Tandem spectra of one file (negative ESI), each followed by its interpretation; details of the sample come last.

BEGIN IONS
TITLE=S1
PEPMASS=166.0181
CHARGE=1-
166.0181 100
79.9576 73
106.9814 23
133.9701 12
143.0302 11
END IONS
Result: C4H8NO4S-; most likely C4H9NO4S as [M-H]-. No structure assigned. RT = 2.4 min Energy setting: 40.
Candidates for C4H9NO4S [M-H]-, with the chance of each: N-Acetyltaurine, CC(=O)NCCS(=O)(=O)O (28%); none of these (72%)

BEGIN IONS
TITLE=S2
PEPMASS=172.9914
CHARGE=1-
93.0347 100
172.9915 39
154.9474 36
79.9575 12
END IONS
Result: [M-H]- of C6H6O4S: Phenylsulfate, O=S(=O)(O)Oc1ccccc1. Class: Organic sulfuric acids and derivatives. RT = 0.6 min Energy setting: 40.
Candidates for C6H6O4S [M-H]-, with the chance of each: Phenylsulfate, O=S(=O)(O)Oc1ccccc1 (91%); none of these (9%)

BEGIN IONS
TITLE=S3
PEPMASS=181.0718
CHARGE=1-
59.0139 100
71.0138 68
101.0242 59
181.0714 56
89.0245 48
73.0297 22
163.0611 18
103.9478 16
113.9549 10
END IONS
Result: [M-H]- of C6H14O6. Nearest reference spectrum Mannitol, OCC(O)C(O)C(O)C(O)CO; the fit is partial, so an isomer is as likely. Belongs to Organic oxygen compounds > Organooxygen compounds. RT = 3.4 min Energy setting: 40.

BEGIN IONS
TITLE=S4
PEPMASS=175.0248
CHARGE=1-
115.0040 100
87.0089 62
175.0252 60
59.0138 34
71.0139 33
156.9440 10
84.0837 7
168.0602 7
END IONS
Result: Assigned ions: 115.0040 C4H3O4-, 87.0089 C3H3O3-, 59.0138 C2H3O2-. Ion formula C6H7O6-; adduct and structure open. Class: Dihydrofurans. RT = 4.4 min Energy setting: 30.

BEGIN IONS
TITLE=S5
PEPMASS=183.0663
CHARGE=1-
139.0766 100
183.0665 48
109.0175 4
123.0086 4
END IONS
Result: C9H11O4-; most likely C9H12O4 as [M-H]-. No structure assigned. RT = 1.1 min Energy setting: 40.

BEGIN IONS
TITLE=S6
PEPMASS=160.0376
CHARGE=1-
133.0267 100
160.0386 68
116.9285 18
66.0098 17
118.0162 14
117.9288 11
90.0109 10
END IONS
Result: C5H2N7-; most likely C5H3N7 as [M-H]-. No structure assigned. RT = 2.5 min Energy setting: 40.
Candidates for C5H3N7 [M-H]-, with the chance of each: N#CNc1nc(N)nc(C#N)n1 (in silico) (13%); [4-(cyanoamino)-1,3,5-triazin-2-yl]cyanamide, N#CNc1ncnc(NC#N)n1 (6%); N#Cc1nnc2ncnn2c1N (4%); N#Cc1nc(-n2cnnc2)n[nH]1 (in silico) (3%); none of these (74%)

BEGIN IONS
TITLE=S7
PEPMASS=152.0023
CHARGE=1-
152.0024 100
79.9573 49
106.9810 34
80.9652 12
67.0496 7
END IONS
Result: Assigned ions: 106.9810 C2H3O3S-, 80.9652 HO3S-. C3H6NO4S-; most likely C3H7NO4S as [M-H]-. No structure assigned. Class: Organic sulfonic acids and derivatives. RT = 2.6 min Energy setting: 40.
Candidates for C3H7NO4S [M-H]-, with the chance of each: 2-formamidoethanesulfonic acid, O=CNCCS(=O)(=O)O (in silico) (19%); none of these (81%)

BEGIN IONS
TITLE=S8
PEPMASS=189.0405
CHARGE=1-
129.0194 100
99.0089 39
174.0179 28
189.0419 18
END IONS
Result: Peaks explained: 129.0194 C5H5O4-, 99.0089 C4H3O3-. Ion formula C7H9O6-; adduct and structure open. RT = 3.2 min Energy setting: 40.

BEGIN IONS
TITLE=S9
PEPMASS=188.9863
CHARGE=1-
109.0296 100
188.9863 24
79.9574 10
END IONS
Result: C6H5O5S-; most likely C6H6O5S as [M-H]-. No structure assigned. RT = 0.6 min Energy setting: 40.
Candidates for C6H6O5S [M-H]-, with the chance of each: Pyrocatechol sulfate, O=S(=O)(O)Oc1ccccc1O (33%); Quinol sulfate, O=S(=O)(O)Oc1ccc(O)cc1 (5%); none of these (62%)

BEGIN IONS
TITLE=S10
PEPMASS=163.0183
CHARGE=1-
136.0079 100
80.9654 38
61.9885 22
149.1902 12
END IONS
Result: Peaks explained: 136.0079 C3H6NO3S-, 80.9654 HO3S-. Ion formula C4H7N2O3S-; adduct and structure open. RT = 1.8 min Energy setting: 40.

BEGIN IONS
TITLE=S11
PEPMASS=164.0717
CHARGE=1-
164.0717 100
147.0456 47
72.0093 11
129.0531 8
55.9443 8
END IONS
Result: Assigned ions: 147.0456 C9H7O2-, 72.0093 C2H2NO2-. C9H10NO2-; most likely C9H11NO2 as [M-H]-. No structure assigned. RT = 2.1 min Energy setting: 10.
Candidates for C9H11NO2 [M-H]-, with the chance of each: Phenylalanine, NC(Cc1ccccc1)C(=O)O (43%); none of these (57%)

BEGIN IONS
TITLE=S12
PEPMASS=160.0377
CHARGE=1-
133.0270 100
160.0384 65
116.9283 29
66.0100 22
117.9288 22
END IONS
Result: C5H2N7-; most likely C5H3N7 as [M-H]-. No structure assigned. RT = 3.5 min Energy setting: 40.
Candidates for C5H3N7 [M-H]-, with the chance of each: N#CNc1nc(N)nc(C#N)n1 (in silico) (6%); N#Cc1nc(-n2cnnc2)n[nH]1 (in silico) (5%); none of these (89%)

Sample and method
Mass spectrometer: Thermo Orbitrap Exploris 120
Preparation in this study: 25 mg colon homogenized in 80% methanol, extracted at -20°C, dried, reconstituted; HILIC (Atlantis BEH Z-HILIC) LC-MS on Orbitrap Exploris 120, negative ESI, m/z 70-1050; pooled QC.
Method: QC scan range m/z 150-400
Run type: pooled QC
This injection: chromatography: HILIC; Atlantis Premier BEH Z-HILIC Column (2.1 × 100 mm, 1.7 μm); material: Colon
Title: Untargeted metabolomics of the colon tissues from TIGARf/f mice and TIGARf/fVil1-Cre mice
